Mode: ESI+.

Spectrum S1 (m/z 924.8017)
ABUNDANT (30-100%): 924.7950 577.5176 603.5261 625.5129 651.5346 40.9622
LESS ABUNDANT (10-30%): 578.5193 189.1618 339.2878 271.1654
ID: Lipid: TG 56:6 (C59H102O6, [M+NH4]+).

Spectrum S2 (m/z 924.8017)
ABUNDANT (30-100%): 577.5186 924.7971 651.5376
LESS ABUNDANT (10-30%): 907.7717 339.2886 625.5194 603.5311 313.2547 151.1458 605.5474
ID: Lipid: TG 56:6 (C59H102O6, [M+NH4]+). Only the total of carbons and double bonds is known.

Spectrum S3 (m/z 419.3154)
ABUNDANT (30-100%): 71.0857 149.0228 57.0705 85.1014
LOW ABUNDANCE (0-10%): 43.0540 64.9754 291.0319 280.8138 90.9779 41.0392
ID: C26H42O4, seen as [M+H]+. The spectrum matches Bis(3,5,5-trimethylhexyl) phthalate, CC(CCOC(=O)c1ccccc1C(=O)OCCC(C)CC(C)(C)C)CC(C)(C)C (MSI level 2). Could also be Diisononyl phthalate (CC(C)CCCCCCOC(=O)c1ccccc1C(=O)OCCCCCCC(C)C). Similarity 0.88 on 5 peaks.

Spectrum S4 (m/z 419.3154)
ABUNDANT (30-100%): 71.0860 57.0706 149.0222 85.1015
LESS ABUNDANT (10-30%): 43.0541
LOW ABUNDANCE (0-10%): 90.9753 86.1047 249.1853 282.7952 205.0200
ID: Putatively Bis(3,5,5-trimethylhexyl) phthalate (C26H42O4, [M+H]+): CC(CCOC(=O)c1ccccc1C(=O)OCCC(C)CC(C)(C)C)CC(C)(C)C Isomers are not excluded. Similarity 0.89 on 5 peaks.

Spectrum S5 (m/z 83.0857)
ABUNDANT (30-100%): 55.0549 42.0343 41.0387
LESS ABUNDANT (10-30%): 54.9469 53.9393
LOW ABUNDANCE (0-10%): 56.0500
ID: Composition C6H11+; not identified further. (p = 0.94).

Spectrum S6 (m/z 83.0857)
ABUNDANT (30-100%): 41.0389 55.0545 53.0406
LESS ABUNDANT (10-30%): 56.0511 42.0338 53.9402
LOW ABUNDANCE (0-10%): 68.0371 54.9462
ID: Composition C6H11+; not identified further. (p = 0.94).

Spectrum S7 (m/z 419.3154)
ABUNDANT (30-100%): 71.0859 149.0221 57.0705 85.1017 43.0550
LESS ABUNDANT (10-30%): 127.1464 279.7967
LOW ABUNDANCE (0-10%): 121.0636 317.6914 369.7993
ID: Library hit: Bis(3,5,5-trimethylhexyl) phthalate; C26H42O4; [M+H]+; CC(CCOC(=O)c1ccccc1C(=O)OCCC(C)CC(C)(C)C)CC(C)(C)C. Isomers are not excluded. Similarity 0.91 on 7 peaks.

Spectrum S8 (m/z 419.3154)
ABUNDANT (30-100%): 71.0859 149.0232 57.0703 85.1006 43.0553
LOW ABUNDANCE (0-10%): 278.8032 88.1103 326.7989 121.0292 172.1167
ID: [M+H]+, C26H42O4, CC(CCOC(=O)c1ccccc1C(=O)OCCC(C)CC(C)(C)C)CC(C)(C)C, Bis(3,5,5-trimethylhexyl) phthalate [level 2] The isomer Diisononyl phthalate (CC(C)CCCCCCOC(=O)c1ccccc1C(=O)OCCCCCCC(C)C) fits about as well. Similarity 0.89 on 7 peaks.

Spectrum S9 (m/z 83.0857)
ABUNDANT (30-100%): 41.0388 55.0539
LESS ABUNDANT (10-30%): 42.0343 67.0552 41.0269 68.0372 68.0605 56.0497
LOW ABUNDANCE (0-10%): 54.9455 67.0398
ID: Composition C6H11+; not identified further. (p = 0.98).

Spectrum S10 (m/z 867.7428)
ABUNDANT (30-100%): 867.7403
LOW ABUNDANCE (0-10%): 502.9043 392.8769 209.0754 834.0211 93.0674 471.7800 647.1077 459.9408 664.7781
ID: Unassigned.

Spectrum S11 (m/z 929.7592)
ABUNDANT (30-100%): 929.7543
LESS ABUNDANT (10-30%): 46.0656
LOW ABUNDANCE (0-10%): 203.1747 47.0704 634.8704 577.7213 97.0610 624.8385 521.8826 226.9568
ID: No annotation.

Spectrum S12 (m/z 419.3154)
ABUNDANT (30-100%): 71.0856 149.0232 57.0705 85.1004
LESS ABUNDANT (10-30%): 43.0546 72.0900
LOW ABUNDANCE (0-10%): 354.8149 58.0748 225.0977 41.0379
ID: Putatively Bis(3,5,5-trimethylhexyl) phthalate (C26H42O4, [M+H]+): CC(CCOC(=O)c1ccccc1C(=O)OCCC(C)CC(C)(C)C)CC(C)(C)C The spectrum does not separate it from Diisononyl phthalate (CC(C)CCCCCCOC(=O)c1ccccc1C(=O)OCCCCCCC(C)C). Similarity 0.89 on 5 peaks.

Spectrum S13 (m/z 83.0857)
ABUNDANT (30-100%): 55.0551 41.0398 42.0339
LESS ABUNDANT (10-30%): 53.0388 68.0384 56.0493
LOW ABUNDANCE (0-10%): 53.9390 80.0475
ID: Composition C6H11+; not identified further. (p = 0.94).

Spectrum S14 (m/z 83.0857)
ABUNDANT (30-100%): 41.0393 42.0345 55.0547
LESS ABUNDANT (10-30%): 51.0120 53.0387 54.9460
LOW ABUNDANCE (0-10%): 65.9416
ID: Composition C6H11+; not identified further. (p = 0.98).

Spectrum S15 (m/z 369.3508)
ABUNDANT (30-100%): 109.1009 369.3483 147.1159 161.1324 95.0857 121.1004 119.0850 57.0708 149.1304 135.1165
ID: Composition C27H45+; not identified further. Likely class: Steroids and steroid derivatives. (p = 1.00).

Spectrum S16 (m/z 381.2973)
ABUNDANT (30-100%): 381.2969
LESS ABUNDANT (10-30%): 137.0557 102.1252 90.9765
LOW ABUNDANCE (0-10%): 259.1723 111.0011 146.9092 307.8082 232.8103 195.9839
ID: No confident match or formula.

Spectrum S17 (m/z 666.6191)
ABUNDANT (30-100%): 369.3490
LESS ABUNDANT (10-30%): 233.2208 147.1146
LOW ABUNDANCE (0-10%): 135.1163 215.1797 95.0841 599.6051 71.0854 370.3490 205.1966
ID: Level 3: CE 18:2 | C45H76O2 | [M+NH4]+.

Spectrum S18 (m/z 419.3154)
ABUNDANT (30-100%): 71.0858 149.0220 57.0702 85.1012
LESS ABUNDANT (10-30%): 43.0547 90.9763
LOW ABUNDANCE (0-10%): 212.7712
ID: [M+H]+, C26H42O4, CC(CCOC(=O)c1ccccc1C(=O)OCCC(C)CC(C)(C)C)CC(C)(C)C, Bis(3,5,5-trimethylhexyl) phthalate [level 2] Regioisomers cannot be ruled out by MS2. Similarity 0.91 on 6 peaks.

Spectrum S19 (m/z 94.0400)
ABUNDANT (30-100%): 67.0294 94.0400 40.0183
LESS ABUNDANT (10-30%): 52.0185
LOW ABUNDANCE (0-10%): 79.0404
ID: Ion C4H4N3+, likely [M+H]+ of C4H3N3; structure open. (p = 0.99).
Structure candidates for C4H3N3 [M+H]+, most likely first: 1H-imidazole-5-carbonitrile, N#Cc1cnc[nH]1 (8%); 2-(aminomethylidene)propanedinitrile, N#CC(C#N)=CN (7%); something else (85%)

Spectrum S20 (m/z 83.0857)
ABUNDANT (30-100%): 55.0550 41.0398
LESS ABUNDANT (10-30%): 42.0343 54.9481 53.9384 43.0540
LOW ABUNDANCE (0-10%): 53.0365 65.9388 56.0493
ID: Composition C6H11+; not identified further. (p = 0.94).

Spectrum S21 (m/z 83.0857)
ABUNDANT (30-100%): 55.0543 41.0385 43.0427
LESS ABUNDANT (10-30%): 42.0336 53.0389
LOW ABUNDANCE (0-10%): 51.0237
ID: Composition C6H11+; not identified further. (p = 0.94).

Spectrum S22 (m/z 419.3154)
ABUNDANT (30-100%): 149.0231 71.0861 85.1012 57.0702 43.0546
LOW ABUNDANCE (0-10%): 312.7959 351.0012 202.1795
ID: Putatively Bis(3,5,5-trimethylhexyl) phthalate (C26H42O4, [M+H]+): CC(CCOC(=O)c1ccccc1C(=O)OCCC(C)CC(C)(C)C)CC(C)(C)C Could also be Maxacalcitol (C=C1C(=CC=C2CCCC3(C)C2CCC3C(C)OCCC(C)(C)O)CC(O)CC1O). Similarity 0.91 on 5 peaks.

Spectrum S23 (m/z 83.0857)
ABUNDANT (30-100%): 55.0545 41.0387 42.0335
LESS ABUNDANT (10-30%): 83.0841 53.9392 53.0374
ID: Composition C6H11+; not identified further. (p = 0.94).

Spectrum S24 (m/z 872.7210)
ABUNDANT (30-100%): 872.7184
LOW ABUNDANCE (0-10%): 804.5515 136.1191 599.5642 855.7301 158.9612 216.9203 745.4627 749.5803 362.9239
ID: No confident match or formula.

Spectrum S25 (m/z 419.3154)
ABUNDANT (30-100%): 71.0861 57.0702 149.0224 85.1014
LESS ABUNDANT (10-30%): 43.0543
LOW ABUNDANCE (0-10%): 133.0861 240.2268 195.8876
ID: C26H42O4, seen as [M+H]+. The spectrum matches Bis(3,5,5-trimethylhexyl) phthalate, CC(CCOC(=O)c1ccccc1C(=O)OCCC(C)CC(C)(C)C)CC(C)(C)C (MSI level 2). Stereochemistry is not determined. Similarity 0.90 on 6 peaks.

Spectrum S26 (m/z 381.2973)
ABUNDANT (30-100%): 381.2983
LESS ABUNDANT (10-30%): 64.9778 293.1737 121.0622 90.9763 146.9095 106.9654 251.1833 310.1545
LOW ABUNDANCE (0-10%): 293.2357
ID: Unassigned.

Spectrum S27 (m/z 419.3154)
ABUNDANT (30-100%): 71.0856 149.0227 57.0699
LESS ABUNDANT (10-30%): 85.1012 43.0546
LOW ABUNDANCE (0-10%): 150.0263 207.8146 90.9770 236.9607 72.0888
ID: [M+H]+, C26H42O4, CC(CCOC(=O)c1ccccc1C(=O)OCCC(C)CC(C)(C)C)CC(C)(C)C, Bis(3,5,5-trimethylhexyl) phthalate [level 2] Isomers are not excluded. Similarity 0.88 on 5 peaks.

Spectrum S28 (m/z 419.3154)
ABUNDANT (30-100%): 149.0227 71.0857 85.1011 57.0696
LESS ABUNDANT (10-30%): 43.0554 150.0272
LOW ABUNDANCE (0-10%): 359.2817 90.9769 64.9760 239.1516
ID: [M+H]+, C26H42O4, CC(C)(C)CC(C)CCOC(=O)c1ccccc1C(=O)OCCC(C)CC(C)(C)C, Bis(3,5,5-trimethylhexyl) phthalate [level 2] The isomer Maxacalcitol (C=C1C(=CC=C2CCCC3(C)C2CCC3C(C)OCCC(C)(C)O)CC(O)CC1O) fits about as well. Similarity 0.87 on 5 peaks.

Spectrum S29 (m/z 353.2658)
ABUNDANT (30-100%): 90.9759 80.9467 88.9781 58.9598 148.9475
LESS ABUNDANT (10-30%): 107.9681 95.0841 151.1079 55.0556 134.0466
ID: Unknown.

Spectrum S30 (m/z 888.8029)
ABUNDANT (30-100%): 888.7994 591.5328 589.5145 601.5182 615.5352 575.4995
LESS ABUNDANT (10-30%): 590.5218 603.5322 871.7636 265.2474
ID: Composition C56H106NO6+; not identified further. Likely class: Glycerolipids. (p = 1.00).

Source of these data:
Organism or sample type: Homo sapiens
Instrument: 6545 Q-TOF LC/MS
Study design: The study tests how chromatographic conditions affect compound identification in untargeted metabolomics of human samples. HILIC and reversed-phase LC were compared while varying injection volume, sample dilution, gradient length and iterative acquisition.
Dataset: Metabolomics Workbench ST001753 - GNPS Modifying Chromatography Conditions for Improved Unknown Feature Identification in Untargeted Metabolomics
Tags: GNPS
